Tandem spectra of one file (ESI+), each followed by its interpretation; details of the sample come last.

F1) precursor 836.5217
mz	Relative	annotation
695.503	100
696.507	57
697.510	13
385.274	9	C18H42O6P+
354.280	8
131.087	6	C10H11+
145.102	4	C11H13+
119.087	4
133.102	3
117.071	3
93.072	3
159.118	3
105.071	3
201.165	3
107.087	3
386.279	2
577.520	2
147.118	2
91.057	2
698.514	2
121.102	2
161.134	2
143.086	2
355.284	2
Annotation: phosphatidylethanolamine; PE 44:12; C49H74NO8P; [M+H]+. tR 599 s.

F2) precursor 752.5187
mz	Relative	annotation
184.074	100	C5H15NO4P+
609.488	33	C33H70O7P+
610.495	16
752.525	7	precursor
185.078	5
611.495	3
225.222	3
299.254	2
Annotation: C42H75NO8P+; most likely C42H74NO8P as [M+H]+. No structure assigned. Confidence 0.96. tR 634 s.

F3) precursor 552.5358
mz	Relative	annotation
250.254	100	C17H32N+
236.238	70	C16H30N+
550.629	46
222.223	23	C15H28N+
251.257	21
268.265	19	C17H34NO+
237.242	13
254.249	13	C16H32NO+
238.253	12
208.207	10	C14H26N+
224.237	8
264.270	8	C18H34N+
534.528	7	C35H68NO2+
240.232	5
223.226	4
210.222	3
255.252	3
535.531	3
516.515	3
269.269	3
209.209	2
239.258	2
284.296	2
252.262	2
Annotation: C35H70NO3+; most likely C35H69NO3 as [M+H]+. No structure assigned. Confidence 0.94. tR 703 s.

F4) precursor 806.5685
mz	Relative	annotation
184.075	100	C5H15NO4P+
671.504	32	C38H72O7P+
806.569	12	precursor
385.275	8
185.077	7
203.181	3
125.000	2
131.087	2
Annotation: [M+H]+ of PC 38:6, C46H80NO8P (rule-based lipid annotation). Only the total of carbons and double bonds is known. tR 610 s.

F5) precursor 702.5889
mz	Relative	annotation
522.526	100	C34H68NO2+
523.529	37
540.536	33
256.265	22	C16H34NO+
228.232	12
541.539	11
284.295	9
274.276	8	C16H36NO2+
238.255	8	C16H32N+
312.329	6	C20H42NO+
524.533	5
210.222	5	C14H28N+
504.515	5
246.244	4	C14H32NO2+
257.267	3
542.543	2
184.073	2
505.517	2
Annotation: C40H80NO8+; most likely C40H79NO8 as [M+H]+. No structure assigned. Confidence 0.99. tR 637 s.

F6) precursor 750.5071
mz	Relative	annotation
184.075	100	C5H15NO4P+
609.487	28
610.491	15
572.541	12	C38H70NO2+
325.275	10	C20H37O3+
575.505	9	C37H67O4+
576.503	6	C36H66NO4+
185.077	5
590.547	5
573.544	4
228.232	4
326.280	3
201.164	3
328.265	3
86.099	3
251.239	3
611.493	2
607.566	2
135.118	2
748.533	2
83.088	2
124.998	2
294.281	2
578.525	2
Annotation: Composition C42H73NO8P+; not identified further. Confidence 0.96. tR 618 s.

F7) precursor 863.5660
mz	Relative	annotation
603.536	100	C39H71O4+
604.539	47
283.021	11
605.543	10
263.236	4
341.308	4
718.497	4
860.515	4
337.277	3
267.272	3
95.088	3
861.523	3
109.103	2
164.010	2
578.524	2
719.492	2
123.118	2
Annotation: C45H84O13P+; most likely C45H83O13P as [M+H]+. No structure assigned. Confidence 0.96. tR 598 s.

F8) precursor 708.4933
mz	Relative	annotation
359.260	100
164.009	39	C2H8NNaO4P+
360.263	29
569.455	23
184.075	19
350.248	19
547.473	19
265.254	16
567.478	16	C36H64NaO3+
667.436	13
252.269	10
120.968	9
121.101	8
548.479	8
95.088	8
570.455	7
668.439	7
568.481	7
147.117	7
361.267	6
129.056	6	C6H9O3+
109.103	5	C8H13+
185.134	5	C14H17+
133.104	5
145.104	5
201.166	5	C15H21+
119.088	4
105.072	4
81.073	4
328.266	4
351.257	4
157.101	4
107.088	4
135.119	3
161.131	3
253.276	3
Annotation: Composition C38H72NNaO7P+; not identified further. Likely class: Glycerophospholipids. Confidence 0.91. tR 634 s.

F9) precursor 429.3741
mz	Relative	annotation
165.092	100	C10H13O2+
163.113	18	C11H15O+
191.107	16	C12H15O2+
177.092	16	C11H13O2+
205.123	15	C13H17O2+
429.372	15	precursor
149.097	11	C10H13O+
166.095	10
219.139	10	C14H19O2+
137.097	6	C9H13O+
233.155	5	C15H21O2+
135.082	5	C9H11O+
175.112	5	C12H15O+
201.128	5	C14H17O+
177.130	4
139.077	4
187.113	4
173.098	3
192.113	3
206.126	3
303.234	3
189.127	3
247.170	3
289.218	2
261.188	2
275.203	2
95.087	2
178.097	2
107.088	2
164.119	2
109.104	2
179.108	2
Annotation: C29H49O2+; most likely C29H48O2 as [M+H]+. No structure assigned. Likely class: Prenol lipids. Confidence 0.73. tR 637 s.
Ranked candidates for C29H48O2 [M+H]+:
- C=C(C)CCCC(C)CCCC(C)CCCC1(C)CCc2c(C)c(O)c(C)c(C)c2O1, p=0.30
- C=C(C)C(CCC(C)CCCC(C)C)CCC1(C)CCc2c(C)c(O)c(C)c(C)c2O1, p=0.03
- not listed, p=0.67

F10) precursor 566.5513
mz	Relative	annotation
236.239	100	C16H30N+
208.207	66	C14H26N+
237.242	18
254.249	17	C16H32NO+
264.270	13	C18H34N+
250.255	11	C17H32N+
209.210	11
226.218	10	C14H28NO+
196.207	9	C13H26N+
548.542	9	C36H70NO2+
224.238	8
265.274	3
530.529	3
282.280	3
549.546	3
255.250	3
238.246	2
252.268	2
Annotation: C36H72NO3+; most likely C36H71NO3 as [M+H]+. No structure assigned. Confidence 0.99. tR 726 s.

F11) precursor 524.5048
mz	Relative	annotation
222.223	100	C15H28N+
208.207	34	C14H26N+
223.226	18
240.233	17	C15H30NO+
210.223	12	C14H28N+
250.254	11	C17H32N+
236.239	10	C16H30N+
209.210	6
226.218	6	C14H28NO+
196.208	4	C13H26N+
506.496	3
241.237	3
251.257	3
237.242	2
Annotation: C33H66NO3+; most likely C33H65NO3 as [M+H]+. No structure assigned. Confidence 0.99. tR 663 s.

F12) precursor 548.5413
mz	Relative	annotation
208.207	100	C14H26N+
236.239	46	C16H30N+
226.218	21	C14H28NO+
209.210	18
196.206	9	C13H26N+
237.242	8
298.349	8	C20H44N+
254.250	7	C16H32NO+
250.256	6	C17H32N+
224.239	5	C15H30N+
548.534	3
227.220	3
545.413	3
197.214	3
268.269	3
238.254	3
255.254	2
299.355	2
340.357	2
Annotation: Composition C36H70NO2+; not identified further. Confidence 1.00. tR 727 s.

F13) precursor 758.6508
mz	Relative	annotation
578.589	100	C38H76NO2+
579.592	43
256.264	39	C16H34NO+
596.600	39	C38H78NO3+
597.601	19
274.275	19	C16H36NO2+
184.074	18	C9H12O4+•
238.253	18
589.483	13
340.357	13
257.268	9
755.597	7
560.577	6	C38H74NO+
580.597	6
689.573	5
341.363	5
101.071	4
239.260	4
Annotation: Lipid HexCer 38:0;O2 (C44H87NO8, [M+H]+); chains and positions are not fixed. Confidence 1.00. tR 720 s.

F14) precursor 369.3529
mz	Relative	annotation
147.118	100	C11H15+
161.134	65	C12H17+
135.118	38	C10H15+
109.103	37	C8H13+
369.353	36	precursor
133.102	28	C10H13+
175.149	26	C13H19+
95.087	26
149.133	23	C11H17+
119.087	22	C9H11+
105.071	21	C8H9+
107.087	20	C8H11+
121.102	19	C9H13+
123.118	16	C9H15+
215.181	15	C16H23+
81.072	14
159.118	13	C12H15+
93.071	12	C7H9+
201.165	12	C15H21+
148.121	11
187.149	10	C14H19+
203.180	9	C15H23+
189.165	9	C14H21+
145.101	9
163.149	9	C12H19+
259.243	8	C19H31+
162.137	8
243.211	8	C18H27+
229.196	7	C17H25+
173.135	7	C13H17+
83.088	7
91.056	6	C7H7+
97.103	6
287.275	6	C21H35+
137.135	5
247.243	5	C18H31+
Annotation: Composition C27H45+; not identified further. Confidence 1.00. tR 660 s.

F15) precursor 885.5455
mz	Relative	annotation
283.020	100	C6H13NaO9P+
885.547	39	precursor
603.538	17
604.538	8
284.021	5
625.513	5
305.982	5
184.073	3
285.028	3
605.544	3
882.485	3
97.101	2
697.501	2
626.523	2
Annotation: C45H83NaO13P+; most likely C45H83O13P as [M+Na]+. No structure assigned. Confidence 0.96. tR 608 s.

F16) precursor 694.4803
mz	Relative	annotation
359.259	100	C23H35O3+
251.239	23	C17H31O+
360.262	21
336.232	20	C16H35NO4P+
599.501	20
597.482	15	C38H63NO4+•
262.252	14
238.254	13	C16H32N+
95.088	11
575.506	11	C37H67O4+
147.119	11	C11H15+
135.117	10	C10H15+
133.104	9
598.487	9	C38H64NO4+
553.461	9
201.164	8	C15H21+
145.103	8	C11H13+
129.057	8	C6H9O3+
131.086	7	C10H11+
328.264	7
601.524	7	C39H69O4+
119.086	7	C9H11+
263.239	6	C18H31O+
93.068	6
159.118	6	C12H15+
117.070	6
109.104	5
184.076	5	C5H15NO4P+
410.267	5
123.118	5	C9H15+
81.072	5
97.103	5
120.966	5
600.515	5
107.088	5
161.136	4
Annotation: Composition C39H69NO7P+; not identified further. Confidence 0.99. tR 605 s.

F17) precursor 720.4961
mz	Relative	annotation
385.275	100
386.277	31
184.074	26	C5H15NO4P+
336.231	19	C16H35NO4P+
251.237	15
579.479	11
577.516	8
581.493	8
580.479	7	C38H62NO3+
208.208	6	C14H26N+
238.250	6
121.102	5	C9H13+
601.521	5	C39H69O4+
93.072	5
119.087	5	C9H11+
107.086	5	C8H11+
133.102	5	C10H13+
623.503	4
410.267	4
387.285	4
359.259	4
97.104	4
117.070	4
578.520	4
621.484	3
129.072	3
109.103	3
337.240	3
123.117	3
354.279	3
252.241	3
105.072	3
145.101	3
256.264	3
582.499	3
131.085	3
Annotation: Composition C41H71NO7P+; not identified further. Confidence 0.97. tR 627 s.

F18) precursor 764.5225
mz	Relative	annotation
623.504	100
624.508	48
625.510	11
313.275	5	C19H37O3+
354.279	5	C17H41NO4P+
239.238	5	C16H31O+
385.274	4	C18H42O6P+
131.088	3
697.525	2
184.074	2
119.086	2
117.071	2
95.087	2
145.103	2
282.281	2
Annotation: [M+H]+ of PE 38:6, C43H74NO8P (rule-based lipid annotation). tR 789 s.

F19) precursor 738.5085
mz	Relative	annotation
597.486	100
598.494	58
313.276	30	C19H37O3+
184.076	15	C12H10NO+
164.008	9
314.280	8
736.488	7
147.118	7	C11H15+
599.495	7
131.083	6
595.474	6
735.517	5
183.115	4	C7H20O3P+
239.238	4	C16H31O+
385.277	4
282.280	4
121.101	4
339.305	4
Annotation: Composition C41H73NO8P+; not identified further. Confidence 1.00. tR 666 s.

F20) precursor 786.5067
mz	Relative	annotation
184.074	100	C5H15NO4P+
645.488	39
646.491	19
784.584	9
359.259	7	C23H35O3+
361.275	7	C23H37O3+
185.078	6
647.495	4
119.087	3
203.181	3
131.086	2
330.280	2
328.265	2
121.102	2
Annotation: Composition C45H73NO8P+; not identified further. Confidence 0.97. tR 594 s.

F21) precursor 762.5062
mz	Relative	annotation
184.074	100	C5H15NO4P+
621.488	50
622.490	23
337.275	13	C21H37O3+
185.077	11
759.573	6
623.497	5
338.278	4
328.264	3
263.237	3
760.578	2
186.078	2
131.087	2
125.001	2
335.259	2
133.102	2
Annotation: Composition C43H73NO8P+; not identified further. Likely class: Glycerophospholipids. Confidence 0.98. tR 604 s.

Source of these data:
Source given for the study: food metagenome
Acquired on: maXis
Extract: ethanol
Material: food and beverage
Method: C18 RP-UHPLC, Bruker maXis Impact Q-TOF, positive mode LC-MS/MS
Title: Global Foodomics dataset 3500
